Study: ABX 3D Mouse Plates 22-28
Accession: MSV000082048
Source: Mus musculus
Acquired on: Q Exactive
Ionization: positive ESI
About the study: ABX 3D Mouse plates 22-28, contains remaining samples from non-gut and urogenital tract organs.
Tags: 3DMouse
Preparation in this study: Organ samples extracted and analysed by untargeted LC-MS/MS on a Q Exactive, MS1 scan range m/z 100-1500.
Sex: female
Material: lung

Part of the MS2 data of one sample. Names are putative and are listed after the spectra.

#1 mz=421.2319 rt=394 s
strong (>30%): 421.232 [precursor] 146.982 [C2H5NaO4P+] 321.143 [C12H27NaO6P+]
medium (5-30%): 221.055 [C6H15NaO5P+] 155.010 203.044 [C6H13NaO4P+] 183.042
weak (<5%): 98.984 184.045 141.088 [C6H14NaO2+]
#2 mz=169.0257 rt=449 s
strong (>30%): 113.000 [CH6O4P+ (C3H4O lost)]
medium (5-30%): 169.026 [precursor] 128.951 146.961 117.959 57.034 [C3H5O+]
#3 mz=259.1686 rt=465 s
strong (>30%): 259.170 [precursor] 175.148 [C13H19+ (C4H4O2 lost)] 199.148 [C15H19+ (C2H4O2 lost)] 131.085 [C10H11+]
medium (5-30%): 159.117 [C12H15+] 241.158 [C17H21O+ (H2O lost)] 145.101 [C11H13+] 119.086 [C9H11+] 157.101 [C12H13+] 171.117 [C13H15+ (C4H8O2 lost)]
#4 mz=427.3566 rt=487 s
strong (>30%): 165.091 [C10H13O2+]
medium (5-30%): 69.070 [C5H9+] 345.211 95.086 [C7H11+] 205.124 83.086 [C6H11+] 265.017 149.098 55.054 [C4H7+] 61.000
#5 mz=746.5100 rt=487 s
strong (>30%): 184.073 [C5H15NO4P+]
medium (5-30%): 164.008 120.966
weak (<5%): 86.097 [C5H12N+] 537.214 107.085 59.049 540.853 95.085
#6 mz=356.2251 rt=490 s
strong (>30%): 132.011 [C4H6NO2S+] 86.006 [C3H4NS+] 356.226 [precursor]
medium (5-30%): 57.070 [C4H9+] 95.085 [C7H11+] 71.086 [C5H11+] 81.070 [C6H9+] 109.101 [C8H13+] 95.016 [C2H7O2S+] 115.964
#7 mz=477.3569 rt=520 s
strong (>30%): 137.060 [C8H9O2+] 57.070 [C4H9+] 79.054 [C6H7+]
medium (5-30%): 71.086 [C5H11+] 109.065 [C7H9O+] 477.357 [precursor] 81.070 [C6H9+] 95.085 [C7H11+] 109.101 [C8H13+] 85.101 [C6H13+]

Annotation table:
1 (421.2319): Putatively Tri(butoxyethyl)phosphate (C18H39O7P, [M+Na]+): CCCCOCCOP(=O)(OCCOCCCC)OCCOCCCC
2 (169.0257): C4H10O5P+; most likely C4H9O5P as [M+H]+. No structure assigned.
Possible structures for C4H9O5P [M+H]+ (probability): 0.13 methyl oxiran-2-ylmethyl hydrogen phosphate, COP(=O)(O)OCC1CO1; 0.03 COP1(=O)OCC(O)CO1; 0.84 not listed
3 (259.1686): Ion formula C17H23O2+; adduct and structure open.
4 (427.3566): Ion formula C29H47O2+; adduct and structure open. Confidence 1.00.
Possible structures for C29H46O2 [M+H]+ (probability): 0.46 CC(C)=CCCC(C)=CCCC(C)CCCC1(C)CCc2c(C)c(O)c(C)c(C)c2O1; 0.06 CC(C)=CCCC(C)=CCCC(C)=CCCC(C)CCc1c(C)c(O)c(C)c(C)c1O; 0.48 not listed
5 (746.5100): Level 4: C43H73NO7P+.
6 (356.2251): Best ion formula, uncertain: C19H34NO3S+. Confidence 0.76.
7 (477.3569): Level 4: C29H49O5+.
